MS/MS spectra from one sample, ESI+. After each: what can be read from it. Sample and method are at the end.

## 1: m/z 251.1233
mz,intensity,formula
81.0448,10,C4H5N2+
84.0444,10,C4H6NO+
86.0600,4,C4H8NO+
99.0551,4,C4H7N2O+
100.0391,4,C4H6NO2+
104.0705,18,C4H10NO2+
120.0650,4,C4H10NO3+
122.0810,18,C4H12NO3+
131.0006,6,
132.0654,71,C5H10NO3+
145.0159,4,
149.0111,9,
150.0759,11,C5H12NO4+
157.0161,4,
158.0810,11,C7H12NO3+
160.0599,4,C6H10NO4+
173.0919,7,C7H13N2O3+
185.0919,48,C8H13N2O3+
186.0760,6,C8H12NO4+
188.0912,5,C8H14NO4+
191.0211,4,
203.1024,40,C8H15N2O4+
204.0865,33,C8H14NO5+
206.1022,9,C8H16NO5+
221.1136,5,C8H17N2O5+
223.1285,4,C8H19N2O5+
233.1129,15,C9H17N2O5+
251.1235,100,C9H19N2O6+ precursor
Assignment: Likely formula C9H18N2O6 ([M+H]+, ion C9H19N2O6+). Confidence 0.84. It comes off at 0.3 min.

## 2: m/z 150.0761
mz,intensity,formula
84.0443,5,C4H6NO+
86.0600,23,C4H8NO+
88.0756,11,C4H10NO+
90.0548,17,C3H8NO2+
104.0704,43,C4H10NO2+
105.9628,23,
106.0368,5,
114.0547,5,C5H8NO2+
114.0913,5,
115.0237,5,
119.9433,3,
122.0598,3,
122.0809,21,C4H12NO3+
132.0653,100,C5H10NO3+
132.1017,32,
137.9541,3,
145.0343,9,
150.0768,33,C5H12NO4+ precursor
Assignment: Likely formula C5H11NO4 ([M+H]+, ion C5H12NO4+). Confidence 0.94. It comes off at 0.4 min.
Structure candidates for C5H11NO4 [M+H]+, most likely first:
- 2-[[(2R)-1,1-dihydroxypropan-2-yl]amino]acetic acid, CC(NCC(=O)O)C(O)O, p=0.18
- 3-hydroxy-2-(2-hydroxyethylamino)propanoic acid, O=C(O)C(CO)NCCO, p=0.12
- other, p=0.70

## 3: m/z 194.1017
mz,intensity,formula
82.0651,5,
84.0445,6,
86.0600,5,C4H8NO+
87.0441,6,C4H7O2+
90.0549,45,C3H8NO2+
102.0548,100,C4H8NO2+
104.0704,27,C4H10NO2+
108.0807,7,
112.0754,4,C6H10NO+
116.0704,4,C5H10NO2+
122.0807,3,
128.0704,20,C6H10NO2+
134.0809,6,
135.0438,4,
146.0807,5,C6H12NO3+
148.0966,65,C6H14NO3+
158.0811,24,C7H12NO3+
176.0920,27,C7H14NO4+
176.1066,4,
194.1018,67,C7H16NO5+ precursor
Assignment: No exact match. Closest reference: a known compound, O=C(O)C(CO)NCC(O)C(O)CO ([M+H]+ 210.0972), shifted by -15.9949 (-O). Ion C7H16NO5+, neutral C7H15NO5. The formula is firmer than the structure. It comes off at 0.4 min.

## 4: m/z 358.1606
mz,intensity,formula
176.0816,5,C9H10N3O+
194.0922,16,C9H12N3O2+
265.1056,5,
280.1289,38,C13H18N3O4+
298.1394,14,C13H20N3O5+
310.1393,12,C14H20N3O5+
328.1499,100,C14H22N3O6+
358.1606,44,C15H24N3O7+ precursor
Assignment: Ion C15H24N3O7+; neutral C15H23N3O7, RDBE 6; structure open. It comes off at 0.4 min.

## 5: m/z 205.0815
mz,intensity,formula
85.0285,6,C4H5O2+
88.0391,6,C3H6NO2+
98.9753,11,
102.0547,12,C4H8NO2+
115.0390,10,C5H7O3+
116.0704,9,C5H10NO2+
116.9857,5,
119.0182,10,
130.0497,100,C5H8NO3+
131.0808,8,C5H11N2O2+
132.0654,12,C5H10NO3+
133.0685,5,
134.0445,7,C4H8NO4+
139.0498,17,C6H7N2O2+
146.0231,4,
149.0231,5,
157.0602,9,C6H9N2O3+
158.9963,7,
159.0758,21,C6H11N2O3+
160.0601,10,C6H10NO4+
170.9961,5,
177.0076,4,
177.0858,9,C6H13N2O4+
187.1085,5,
188.0914,4,
189.0067,5,
201.0070,5,
205.0821,44,C7H13N2O5+ precursor
Assignment: Likely formula C7H12N2O5 ([M+H]+, ion C7H13N2O5+). Confidence 0.94. It comes off at 0.4 min.
Structure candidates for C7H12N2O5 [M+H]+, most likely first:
- glycyl-glutamate, NCC(=O)NC(CCC(=O)O)C(=O)O, p=0.19
- other, p=0.81

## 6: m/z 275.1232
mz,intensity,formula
84.0443,13,C4H6NO+
86.0600,11,C4H8NO+
95.0603,20,C5H7N2+
98.0599,17,C5H8NO+
113.0709,23,C5H9N2O+
114.0548,11,C5H8NO2+
118.0862,9,C5H12NO2+
126.0547,12,C6H8NO2+
128.0702,11,C6H10NO2+
132.0654,100,C5H10NO3+
141.0656,13,C6H9N2O2+
146.0809,15,C6H12NO3+
158.0809,15,C7H12NO3+
186.0760,28,C8H12NO4+
195.0759,9,C9H11N2O3+
199.1079,23,C9H15N2O3+
209.0920,27,C10H13N2O3+
212.0920,12,C10H14NO4+
227.0665,11,C9H11N2O5+
227.1022,44,C10H15N2O4+
229.1183,10,C10H17N2O4+
230.1023,37,C10H16NO5+
243.0970,21,C10H15N2O5+
245.0756,10,C9H13N2O6+
245.1136,22,C10H17N2O5+
247.1289,15,C10H19N2O5+
257.1129,42,C11H17N2O5+
275.1228,93,C11H19N2O6+ precursor
Assignment: Composition C11H19N2O6+; not identified further. Class: Carboxylic acids and derivatives. Confidence 1.00. It comes off at 0.5 min.

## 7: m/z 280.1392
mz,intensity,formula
80.0498,4,
81.0335,8,C5H5O+
82.0653,8,C5H8N+
83.0492,4,C5H7O+
84.0446,4,C4H6NO+
86.0600,5,C4H8NO+
87.0441,33,C4H7O2+
88.0393,6,C3H6NO2+
98.0599,16,C5H8NO+
99.0439,3,
102.0548,3,
104.0704,14,C4H10NO2+
110.0598,5,C6H8NO+
111.0440,8,C6H7O2+
114.0547,4,C5H8NO2+
122.0811,7,C4H12NO3+
128.0705,31,C6H10NO2+
131.0702,28,C6H11O3+
132.0654,66,C5H10NO3+
142.0864,3,
146.0810,45,C6H12NO3+
156.0653,11,
158.0809,4,
174.0759,100,C7H12NO4+
244.1169,3,
252.1440,22,C10H22NO6+
280.1367,14,C11H22NO7+ precursor
Assignment: Likely formula C11H21NO7 ([M+H]+, ion C11H22NO7+). Confidence 0.89. It comes off at 0.5 min.

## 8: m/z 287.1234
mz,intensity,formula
86.0601,2,C4H8NO+
96.0441,2,C5H6NO+
112.0868,4,
113.0595,12,C6H9O2+
114.0547,4,C5H8NO2+
116.0704,3,C5H10NO2+
125.0707,13,C6H9N2O+
128.0706,3,C6H10NO2+
132.0654,3,C5H10NO3+
153.0652,2,C7H9N2O2+
154.0864,5,C8H12NO2+
156.0654,3,C7H10NO3+
158.0922,8,
175.1187,11,
182.0813,2,C9H12NO3+
197.0911,5,C9H13N2O3+
199.1075,4,C9H15N2O3+
200.0914,21,C9H14NO4+
209.1282,2,
211.1074,55,C10H15N2O3+
227.1026,2,C10H15N2O4+
228.1096,2,
229.1180,29,C10H17N2O4+
239.1027,4,C11H15N2O4+
257.1128,38,C11H17N2O5+
259.1286,14,C11H19N2O5+
269.1134,2,C12H17N2O5+
287.1235,100,C12H19N2O6+ precursor
Assignment: Tentative composition C12H19N2O6+. Confidence 0.84. It comes off at 0.5 min.

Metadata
Organism listed for the study: Homo sapiens
Mass spectrometer: Q Exactive
Preparation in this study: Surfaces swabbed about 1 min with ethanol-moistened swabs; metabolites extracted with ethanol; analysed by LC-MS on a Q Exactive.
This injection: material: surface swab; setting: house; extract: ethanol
Title: Homechem LCMS data
